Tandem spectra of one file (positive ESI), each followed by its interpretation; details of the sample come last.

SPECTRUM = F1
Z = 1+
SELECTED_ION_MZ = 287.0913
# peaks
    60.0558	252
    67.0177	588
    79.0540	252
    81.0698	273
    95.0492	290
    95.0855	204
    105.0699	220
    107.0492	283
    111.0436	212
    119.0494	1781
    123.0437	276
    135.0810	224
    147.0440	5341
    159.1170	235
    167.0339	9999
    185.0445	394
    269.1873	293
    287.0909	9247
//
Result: Tentative: Sakuranetin (C16H14O5, [M+H]+), COc1cc(O)c2c(c1)OC(c1ccc(O)cc1)CC2=O, or a close isomer. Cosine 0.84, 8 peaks. Retention time: 4.4 min.
Annotated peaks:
  m/z 67.0177 C4H3O+
  m/z 107.0492 C7H7O+
  m/z 111.0436 C6H7O2+
  m/z 119.0494 C8H7O+
  m/z 123.0437 C7H7O2+
  m/z 147.0440 C9H7O2+
  m/z 167.0339 C8H7O4+
  m/z 287.0909 C16H15O5+ (precursor)

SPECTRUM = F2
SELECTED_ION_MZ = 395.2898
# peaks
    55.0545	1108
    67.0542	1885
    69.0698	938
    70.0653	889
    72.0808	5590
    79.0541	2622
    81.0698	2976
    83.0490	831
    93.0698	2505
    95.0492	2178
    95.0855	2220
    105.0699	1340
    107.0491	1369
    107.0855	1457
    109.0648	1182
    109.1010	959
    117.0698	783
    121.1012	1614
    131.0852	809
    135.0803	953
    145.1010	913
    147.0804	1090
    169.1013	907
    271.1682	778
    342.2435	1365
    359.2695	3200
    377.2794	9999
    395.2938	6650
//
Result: No confident match or formula. Retention time: 4.6 min.

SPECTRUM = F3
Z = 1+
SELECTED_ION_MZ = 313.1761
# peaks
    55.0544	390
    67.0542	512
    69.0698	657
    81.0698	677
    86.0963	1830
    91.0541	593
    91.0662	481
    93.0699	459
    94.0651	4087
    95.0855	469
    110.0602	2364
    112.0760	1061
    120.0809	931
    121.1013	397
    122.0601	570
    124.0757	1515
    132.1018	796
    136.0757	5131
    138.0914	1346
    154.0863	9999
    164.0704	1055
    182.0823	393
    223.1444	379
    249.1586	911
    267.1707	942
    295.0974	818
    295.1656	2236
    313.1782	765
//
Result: C15H25N2O5+ fits the precursor and fragments; [M+H]+ of C15H24N2O5. Structure not assigned. Retention time: 4.6 min.
Annotated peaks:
  m/z 67.0542 C5H7+
  m/z 69.0698 C5H9+
  m/z 81.0698 C6H9+
  m/z 86.0963 C5H12N+
  m/z 91.0541 C7H7+
  m/z 93.0699 C7H9+
  m/z 94.0651 C6H8N+
  m/z 95.0855 C7H11+
  m/z 110.0602 C6H8NO+
  m/z 112.0760 C6H10NO+
  m/z 120.0809 C8H10N+
  m/z 122.0601 C7H8NO+
  m/z 124.0757 C7H10NO+
  m/z 132.1018 C6H14NO2+
  m/z 136.0757 C8H10NO+
  m/z 138.0914 C8H12NO+
  m/z 154.0863 C8H12NO2+
  m/z 164.0704 C9H10NO2+
  m/z 249.1586 C14H21N2O2+ (loss of CH2O2 + H2O)
  m/z 267.1707 C14H23N2O3+ (loss of CH2O2)
  m/z 295.1656 C15H23N2O4+ (loss of H2O)
  m/z 313.1782 C15H25N2O5+ (precursor)

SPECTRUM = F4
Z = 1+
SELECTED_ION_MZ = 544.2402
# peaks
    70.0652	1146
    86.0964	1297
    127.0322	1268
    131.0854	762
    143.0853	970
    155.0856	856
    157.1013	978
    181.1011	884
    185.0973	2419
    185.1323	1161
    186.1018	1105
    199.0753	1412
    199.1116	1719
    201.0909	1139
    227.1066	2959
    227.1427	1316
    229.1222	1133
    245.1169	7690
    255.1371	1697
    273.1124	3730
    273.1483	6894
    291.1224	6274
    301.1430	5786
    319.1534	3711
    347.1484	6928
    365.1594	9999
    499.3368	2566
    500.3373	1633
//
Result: Ion C25H38NO12+, likely [M+NH4]+ of C25H34O12; structure open. Retention time: 4.7 min.
Candidates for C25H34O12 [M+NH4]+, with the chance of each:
  C=C1CC23CC1(OC1OC(CO)C(O)C(O)C1O)CCC2C12CC(O)C(O)C(C)(C(=O)O1)C2C3C(=O)O 0.10
  Phaseolus epsilon, C=C1CC23CC1(O)CCC2C12CC(OC4OC(CO)C(O)C(O)C4O)C(O)C(C)(C(=O)O1)C2C3C(=O)O 0.04
  none of these 0.86
Annotated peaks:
  m/z 131.0854 C10H11+
  m/z 143.0853 C11H11+
  m/z 155.0856 C12H11+
  m/z 157.1013 C12H13+
  m/z 181.1011 C14H13+
  m/z 185.1323 C14H17+
  m/z 199.0753 C13H11O2+
  m/z 199.1116 C14H15O+
  m/z 201.0909 C13H13O2+
  m/z 227.1066 C15H15O2+
  m/z 227.1427 C16H19O+
  m/z 229.1222 C15H17O2+
  m/z 245.1169 C15H17O3+
  m/z 255.1371 C17H19O2+
  m/z 273.1124 C16H17O4+
  m/z 273.1483 C17H21O3+
  m/z 291.1224 C16H19O5+
  m/z 301.1430 C18H21O4+
  m/z 319.1534 C18H23O5+
  m/z 347.1484 C19H23O6+
  m/z 365.1594 C19H25O7+

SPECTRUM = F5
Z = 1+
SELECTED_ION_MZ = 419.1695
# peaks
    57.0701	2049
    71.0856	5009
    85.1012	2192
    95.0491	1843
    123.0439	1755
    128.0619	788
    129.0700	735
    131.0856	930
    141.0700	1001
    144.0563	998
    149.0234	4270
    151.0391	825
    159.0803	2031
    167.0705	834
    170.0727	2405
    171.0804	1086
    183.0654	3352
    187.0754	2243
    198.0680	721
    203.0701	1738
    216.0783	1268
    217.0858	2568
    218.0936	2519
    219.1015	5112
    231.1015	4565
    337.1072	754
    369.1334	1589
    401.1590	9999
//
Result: Ion formula C22H27O8+; adduct and structure open. Retention time: 4.8 min.
Annotated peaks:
  m/z 57.0701 C4H9+
  m/z 71.0856 C5H11+
  m/z 85.1012 C6H13+
  m/z 95.0491 C6H7O+
  m/z 123.0439 C7H7O2+
  m/z 129.0700 C10H9+
  m/z 131.0856 C10H11+
  m/z 141.0700 C11H9+
  m/z 149.0234 C8H5O3+
  m/z 151.0391 C8H7O3+
  m/z 159.0803 C11H11O+
  m/z 167.0705 C9H11O3+
  m/z 170.0727 C12H10O+•
  m/z 171.0804 C12H11O+
  m/z 183.0654 C9H11O4+
  m/z 187.0754 C12H11O2+
  m/z 203.0701 C12H11O3+
  m/z 216.0783 C13H12O3+•
  m/z 217.0858 C13H13O3+
  m/z 218.0936 C13H14O3+•
  m/z 219.1015 C13H15O3+
  m/z 231.1015 C14H15O3+
  m/z 337.1072 C20H17O5+ (loss of C2H10O3)
  m/z 369.1334 C21H21O6+ (loss of CH6O2)
  m/z 401.1590 C22H25O7+ (loss of H2O)

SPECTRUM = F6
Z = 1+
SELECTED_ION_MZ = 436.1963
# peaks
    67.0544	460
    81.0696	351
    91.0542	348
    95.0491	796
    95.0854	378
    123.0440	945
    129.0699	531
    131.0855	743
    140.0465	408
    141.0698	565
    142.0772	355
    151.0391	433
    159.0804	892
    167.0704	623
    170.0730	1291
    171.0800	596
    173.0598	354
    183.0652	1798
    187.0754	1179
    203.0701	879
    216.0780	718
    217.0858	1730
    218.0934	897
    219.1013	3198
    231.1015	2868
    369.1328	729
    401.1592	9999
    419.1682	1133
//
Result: Ion C22H30NO8+, likely [M+NH4]+ of C22H26O8; structure open. Retention time: 4.8 min.
Annotated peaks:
  m/z 67.0544 C5H7+
  m/z 95.0491 C6H7O+
  m/z 123.0440 C7H7O2+
  m/z 129.0699 C10H9+
  m/z 131.0855 C10H11+
  m/z 141.0698 C11H9+
  m/z 151.0391 C8H7O3+
  m/z 159.0804 C11H11O+
  m/z 167.0704 C9H11O3+
  m/z 170.0730 C12H10O+•
  m/z 171.0800 C12H11O+
  m/z 183.0652 C9H11O4+
  m/z 187.0754 C12H11O2+
  m/z 203.0701 C12H11O3+
  m/z 217.0858 C13H13O3+
  m/z 219.1013 C13H15O3+
  m/z 231.1015 C14H15O3+
  m/z 369.1328 C21H21O6+ (loss of CH9NO2)
  m/z 401.1592 C22H25O7+ (loss of H2O + NH3)
  m/z 419.1682 C22H27O8+ (loss of NH3)

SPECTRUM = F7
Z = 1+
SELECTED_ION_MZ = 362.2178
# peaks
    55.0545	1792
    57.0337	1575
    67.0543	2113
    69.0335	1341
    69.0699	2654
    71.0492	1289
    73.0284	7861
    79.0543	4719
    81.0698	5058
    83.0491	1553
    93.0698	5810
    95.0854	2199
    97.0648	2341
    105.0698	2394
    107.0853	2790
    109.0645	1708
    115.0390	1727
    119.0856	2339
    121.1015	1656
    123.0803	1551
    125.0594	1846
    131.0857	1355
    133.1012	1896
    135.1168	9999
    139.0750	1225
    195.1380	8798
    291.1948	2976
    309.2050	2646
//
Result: Ion C17H32NO7+, likely [M+NH4]+ of C17H28O7; structure open. Retention time: 4.9 min.
Candidates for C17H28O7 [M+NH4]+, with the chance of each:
  CCC=CCC1C(CC(=O)O)CCC1OC1OCC(O)C(O)C1O (in silico) 0.12
  none of these 0.88
Annotated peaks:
  m/z 55.0545 C4H7+
  m/z 57.0337 C3H5O+
  m/z 67.0543 C5H7+
  m/z 69.0335 C4H5O+
  m/z 69.0699 C5H9+
  m/z 71.0492 C4H7O+
  m/z 73.0284 C3H5O2+
  m/z 79.0543 C6H7+
  m/z 81.0698 C6H9+
  m/z 83.0491 C5H7O+
  m/z 93.0698 C7H9+
  m/z 95.0854 C7H11+
  m/z 97.0648 C6H9O+
  m/z 105.0698 C8H9+
  m/z 107.0853 C8H11+
  m/z 109.0645 C7H9O+
  m/z 115.0390 C5H7O3+
  m/z 119.0856 C9H11+
  m/z 121.1015 C9H13+
  m/z 123.0803 C8H11O+
  m/z 125.0594 C7H9O2+
  m/z 131.0857 C10H11+
  m/z 133.1012 C10H13+
  m/z 135.1168 C10H15+
  m/z 139.0750 C8H11O2+
  m/z 195.1380 C12H19O2+

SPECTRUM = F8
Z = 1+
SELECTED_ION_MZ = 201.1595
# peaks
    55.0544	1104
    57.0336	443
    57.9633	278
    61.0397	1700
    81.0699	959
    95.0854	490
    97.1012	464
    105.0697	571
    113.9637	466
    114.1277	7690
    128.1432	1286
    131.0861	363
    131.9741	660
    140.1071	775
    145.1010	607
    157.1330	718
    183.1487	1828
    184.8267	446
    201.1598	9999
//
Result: Ion C10H21N2O2+, likely [M+H]+ of C10H20N2O2; structure open. Retention time: 5.2 min.
Annotated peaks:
  m/z 55.0544 C4H7+
  m/z 57.0336 C3H5O+
  m/z 81.0699 C6H9+
  m/z 95.0854 C7H11+
  m/z 97.1012 C7H13+
  m/z 105.0697 C8H9+ (loss of C2H12N2O2)
  m/z 114.1277 C7H16N+ (loss of C3H5NO2)
  m/z 128.1432 C8H18N+ (loss of C2H3NO2)
  m/z 140.1071 C8H14NO+ (loss of C2H7NO)
  m/z 157.1330 C8H17N2O+ (loss of C2H4O)
  m/z 183.1487 C10H19N2O+ (loss of H2O)
  m/z 201.1598 C10H21N2O2+ (precursor)

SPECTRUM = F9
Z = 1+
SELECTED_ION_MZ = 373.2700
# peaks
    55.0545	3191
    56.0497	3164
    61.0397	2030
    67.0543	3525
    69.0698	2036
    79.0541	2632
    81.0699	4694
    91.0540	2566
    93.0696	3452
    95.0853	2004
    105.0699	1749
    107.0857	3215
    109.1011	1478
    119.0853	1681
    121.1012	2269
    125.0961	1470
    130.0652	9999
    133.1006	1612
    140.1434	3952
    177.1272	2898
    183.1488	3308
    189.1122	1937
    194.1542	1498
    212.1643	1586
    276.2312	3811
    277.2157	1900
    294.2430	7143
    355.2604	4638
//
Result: Formula only (level 4): C19H36N2O5, [M+H]+. Retention time: 5.3 min.
Annotated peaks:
  m/z 55.0545 C4H7+
  m/z 56.0497 C3H6N+
  m/z 67.0543 C5H7+
  m/z 69.0698 C5H9+
  m/z 79.0541 C6H7+
  m/z 81.0699 C6H9+
  m/z 91.0540 C7H7+
  m/z 93.0696 C7H9+
  m/z 95.0853 C7H11+
  m/z 105.0699 C8H9+
  m/z 107.0857 C8H11+
  m/z 109.1011 C8H13+
  m/z 119.0853 C9H11+
  m/z 121.1012 C9H13+
  m/z 125.0961 C8H13O+
  m/z 130.0652 C9H8N+
  m/z 133.1006 C10H13+
  m/z 140.1434 C9H18N+
  m/z 177.1272 C12H17O+
  m/z 183.1488 C10H19N2O+
  m/z 189.1122 C9H17O4+
  m/z 194.1542 C12H20NO+
  m/z 212.1643 C12H22NO2+
  m/z 276.2312 C18H30NO+ (loss of CH7NO4)
  m/z 277.2157 C18H29O2+ (loss of CH8N2O3)
  m/z 294.2430 C18H32NO2+ (loss of CH5NO3)

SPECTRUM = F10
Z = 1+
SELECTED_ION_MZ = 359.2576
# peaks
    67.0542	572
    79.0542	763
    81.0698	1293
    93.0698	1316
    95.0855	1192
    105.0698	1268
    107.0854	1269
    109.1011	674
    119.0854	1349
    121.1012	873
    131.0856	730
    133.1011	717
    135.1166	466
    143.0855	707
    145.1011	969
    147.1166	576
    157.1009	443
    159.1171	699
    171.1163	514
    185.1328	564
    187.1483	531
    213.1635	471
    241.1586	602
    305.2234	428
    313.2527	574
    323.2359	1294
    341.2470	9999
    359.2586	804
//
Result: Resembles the [M+H-H2O]+ spectrum of Deoxycholic acid (CC(CCC(=O)O)C1CCC2C3CCC4CC(O)CCC4(C)C3CC(O)C12C, m/z 375.2894); the precursor differs by -CH4. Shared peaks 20, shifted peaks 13. That gives C23H35O3+. The link is tentative. Retention time: 5.5 min.
Annotated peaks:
  m/z 67.0542 C5H7+
  m/z 79.0542 C6H7+
  m/z 81.0698 C6H9+
  m/z 93.0698 C7H9+
  m/z 95.0855 C7H11+
  m/z 105.0698 C8H9+
  m/z 107.0854 C8H11+
  m/z 109.1011 C8H13+
  m/z 119.0854 C9H11+
  m/z 121.1012 C9H13+
  m/z 131.0856 C10H11+
  m/z 133.1011 C10H13+
  m/z 135.1166 C10H15+
  m/z 143.0855 C11H11+
  m/z 145.1011 C11H13+
  m/z 147.1166 C11H15+
  m/z 157.1009 C12H13+
  m/z 159.1171 C12H15+
  m/z 171.1163 C13H15+
  m/z 185.1328 C14H17+
  m/z 187.1483 C14H19+
  m/z 323.2359 C23H31O+ (loss of 2 H2O)
  m/z 341.2470 C23H33O2+ (loss of H2O)
  m/z 359.2586 C23H35O3+ (precursor)

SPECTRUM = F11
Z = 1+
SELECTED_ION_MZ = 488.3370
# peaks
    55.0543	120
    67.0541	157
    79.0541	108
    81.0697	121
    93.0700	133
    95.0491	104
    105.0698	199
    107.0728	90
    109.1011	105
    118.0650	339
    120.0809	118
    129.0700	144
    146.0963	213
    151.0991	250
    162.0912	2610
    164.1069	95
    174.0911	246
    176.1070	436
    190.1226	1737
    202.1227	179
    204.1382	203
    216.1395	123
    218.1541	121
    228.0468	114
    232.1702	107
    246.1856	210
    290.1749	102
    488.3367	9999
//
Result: Precursor ion composition C29H46NO5+; no structure assigned. Retention time: 5.6 min.
Annotated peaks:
  m/z 55.0543 C4H7+
  m/z 67.0541 C5H7+
  m/z 79.0541 C6H7+
  m/z 81.0697 C6H9+
  m/z 93.0700 C7H9+
  m/z 105.0698 C8H9+
  m/z 109.1011 C8H13+
  m/z 118.0650 C8H8N+
  m/z 120.0809 C8H10N+
  m/z 129.0700 C10H9+
  m/z 146.0963 C10H12N+
  m/z 162.0912 C10H12NO+
  m/z 174.0911 C11H12NO+
  m/z 176.1070 C11H14NO+
  m/z 190.1226 C12H16NO+
  m/z 202.1227 C13H16NO+
  m/z 204.1382 C13H18NO+
  m/z 218.1541 C14H20NO+
  m/z 232.1702 C15H22NO+
  m/z 246.1856 C16H24NO+
  m/z 488.3367 C29H46NO5+ (precursor)

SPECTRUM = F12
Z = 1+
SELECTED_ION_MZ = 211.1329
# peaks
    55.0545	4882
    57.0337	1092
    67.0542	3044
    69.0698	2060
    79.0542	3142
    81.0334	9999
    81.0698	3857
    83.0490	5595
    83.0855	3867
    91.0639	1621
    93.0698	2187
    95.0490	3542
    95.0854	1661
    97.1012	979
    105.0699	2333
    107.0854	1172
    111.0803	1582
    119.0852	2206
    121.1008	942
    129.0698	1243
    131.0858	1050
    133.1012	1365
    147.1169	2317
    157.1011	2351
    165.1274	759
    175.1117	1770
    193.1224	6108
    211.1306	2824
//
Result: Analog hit: Dodecanedioic acid | O=C(O)CCCCCCCCCCC(=O)O | [M+H-H2O]+ | delta -2.0157 | -H2. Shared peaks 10, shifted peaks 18. Ion formula C12H19O3+. The formula is firmer than the structure. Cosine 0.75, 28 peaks. Retention time: 5.8 min.
Annotated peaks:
  m/z 55.0545 C4H7+
  m/z 57.0337 C3H5O+
  m/z 67.0542 C5H7+
  m/z 69.0698 C5H9+
  m/z 79.0542 C6H7+
  m/z 81.0334 C5H5O+
  m/z 81.0698 C6H9+
  m/z 83.0490 C5H7O+
  m/z 83.0855 C6H11+
  m/z 93.0698 C7H9+
  m/z 95.0490 C6H7O+
  m/z 95.0854 C7H11+
  m/z 97.1012 C7H13+
  m/z 105.0699 C8H9+
  m/z 107.0854 C8H11+
  m/z 111.0803 C7H11O+
  m/z 119.0852 C9H11+ (loss of C3H8O3)
  m/z 121.1008 C9H13+ (loss of C3H6O3)
  m/z 129.0698 C10H9+ (loss of C2H10O3)
  m/z 131.0858 C10H11+ (loss of C2H8O3)
  m/z 133.1012 C10H13+ (loss of C2H6O3)
  m/z 147.1169 C11H15+ (loss of CH2O2 + H2O)
  m/z 157.1011 C12H13+ (loss of 3 H2O)
  m/z 165.1274 C11H17O+ (loss of CH2O2)
  m/z 211.1306 C12H19O3+ (precursor)

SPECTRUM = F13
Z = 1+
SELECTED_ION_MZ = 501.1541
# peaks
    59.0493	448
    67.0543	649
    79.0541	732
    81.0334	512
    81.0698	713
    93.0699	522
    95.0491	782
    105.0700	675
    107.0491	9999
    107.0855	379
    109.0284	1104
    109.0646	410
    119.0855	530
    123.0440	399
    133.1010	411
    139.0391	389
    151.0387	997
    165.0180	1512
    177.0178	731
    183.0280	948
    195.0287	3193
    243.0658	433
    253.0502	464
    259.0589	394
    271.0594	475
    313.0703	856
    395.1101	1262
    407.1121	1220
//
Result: Ion C29H25O8+, likely [M+H]+ of C29H24O8; structure open. Retention time: 6.1 min.
Candidates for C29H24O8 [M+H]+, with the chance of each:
  gericudranin D, O=C1c2c(O)c(Cc3ccc(O)cc3)c(O)c(Cc3ccc(O)cc3)c2OC(c2ccc(O)cc2)C1O 0.13
  none of these 0.87
Annotated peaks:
  m/z 59.0493 C3H7O+
  m/z 67.0543 C5H7+
  m/z 79.0541 C6H7+
  m/z 81.0334 C5H5O+
  m/z 81.0698 C6H9+
  m/z 93.0699 C7H9+
  m/z 95.0491 C6H7O+
  m/z 105.0700 C8H9+
  m/z 107.0491 C7H7O+
  m/z 109.0284 C6H5O2+
  m/z 109.0646 C7H9O+
  m/z 119.0855 C9H11+
  m/z 133.1010 C10H13+
  m/z 151.0387 C8H7O3+
  m/z 165.0180 C8H5O4+
  m/z 177.0178 C9H5O4+
  m/z 183.0280 C8H7O5+
  m/z 195.0287 C9H7O5+
  m/z 243.0658 C14H11O4+
  m/z 253.0502 C15H9O4+
  m/z 271.0594 C15H11O5+
  m/z 313.0703 C17H13O6+
  m/z 407.1121 C23H19O7+ (loss of C6H6O)

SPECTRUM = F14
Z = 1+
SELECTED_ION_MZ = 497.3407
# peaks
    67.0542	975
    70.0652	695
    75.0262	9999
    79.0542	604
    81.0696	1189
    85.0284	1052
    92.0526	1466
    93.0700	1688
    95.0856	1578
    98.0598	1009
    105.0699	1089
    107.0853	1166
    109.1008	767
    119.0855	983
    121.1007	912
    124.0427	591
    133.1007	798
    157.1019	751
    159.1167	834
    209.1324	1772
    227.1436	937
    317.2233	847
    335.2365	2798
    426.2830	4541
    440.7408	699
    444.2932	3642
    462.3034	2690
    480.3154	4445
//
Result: Ion formula C27H49N2O4S+; adduct and structure open. Class: Steroids and steroid derivatives. Retention time: 6.2 min.
Annotated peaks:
  m/z 67.0542 C5H7+
  m/z 70.0652 C4H8N+
  m/z 75.0262 C3H7S+
  m/z 79.0542 C6H7+
  m/z 81.0696 C6H9+
  m/z 85.0284 C4H5O2+
  m/z 92.0526 C3H10NS+
  m/z 93.0700 C7H9+
  m/z 95.0856 C7H11+
  m/z 98.0598 C5H8NO+
  m/z 105.0699 C8H9+
  m/z 107.0853 C8H11+
  m/z 109.1008 C8H13+
  m/z 119.0855 C9H11+
  m/z 121.1007 C9H13+
  m/z 124.0427 C3H10NO2S+
  m/z 133.1007 C10H13+
  m/z 157.1019 C12H13+
  m/z 159.1167 C12H15+
  m/z 227.1436 C16H19O+
  m/z 317.2233 C19H29N2O2+
  m/z 426.2830 C27H40NOS+ (loss of H9NO3)
  m/z 444.2932 C27H42NO2S+ (loss of 2 H2O + NH3)
  m/z 462.3034 C27H44NO3S+ (loss of H2O + NH3)
  m/z 480.3154 C27H46NO4S+ (loss of NH3)

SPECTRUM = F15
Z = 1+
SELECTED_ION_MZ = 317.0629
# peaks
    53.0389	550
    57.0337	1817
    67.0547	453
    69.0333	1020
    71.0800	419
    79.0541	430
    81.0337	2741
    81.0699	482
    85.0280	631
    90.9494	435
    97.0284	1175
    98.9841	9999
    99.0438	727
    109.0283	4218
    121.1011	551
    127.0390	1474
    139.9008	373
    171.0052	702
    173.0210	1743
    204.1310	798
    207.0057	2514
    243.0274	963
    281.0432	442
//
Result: Ion formula C9H18O10P+; adduct and structure open. Retention time: 7.7 min.
Annotated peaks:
  m/z 53.0389 C4H5+
  m/z 57.0337 C3H5O+
  m/z 67.0547 C5H7+
  m/z 69.0333 C4H5O+
  m/z 79.0541 C6H7+
  m/z 81.0337 C5H5O+
  m/z 81.0699 C6H9+
  m/z 85.0280 C4H5O2+
  m/z 97.0284 C5H5O2+
  m/z 98.9841 H4O4P+
  m/z 99.0438 C5H7O2+
  m/z 109.0283 C6H5O2+
  m/z 127.0390 C6H7O3+
  m/z 171.0052 C3H8O6P+
  m/z 173.0210 C3H10O6P+
  m/z 207.0057 C6H8O6P+

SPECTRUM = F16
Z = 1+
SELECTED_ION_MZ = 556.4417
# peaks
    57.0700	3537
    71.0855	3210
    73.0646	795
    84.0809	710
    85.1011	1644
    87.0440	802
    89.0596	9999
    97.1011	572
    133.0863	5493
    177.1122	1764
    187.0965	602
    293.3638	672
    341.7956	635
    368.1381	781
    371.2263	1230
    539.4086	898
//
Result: Ion formula C28H62NO9+; adduct and structure open. Class: Organooxygen compounds. Retention time: 8.2 min.
Annotated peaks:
  m/z 57.0700 C4H9+
  m/z 71.0855 C5H11+
  m/z 73.0646 C4H9O+
  m/z 85.1011 C6H13+
  m/z 87.0440 C4H7O2+
  m/z 89.0596 C4H9O2+
  m/z 97.1011 C7H13+
  m/z 133.0863 C6H13O3+
  m/z 177.1122 C8H17O4+
  m/z 187.0965 C9H15O4+
  m/z 371.2263 C16H35O9+

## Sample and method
Organism: Mus musculus
Mass spectrometer: Q Exactive
Preparation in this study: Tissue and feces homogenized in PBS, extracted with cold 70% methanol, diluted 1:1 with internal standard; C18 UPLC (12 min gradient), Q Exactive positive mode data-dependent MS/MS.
Material: feces
Genotype: Baat knockout
Extract: 70% methanol
Title: BAAT knockout mouse metabolome
Accession: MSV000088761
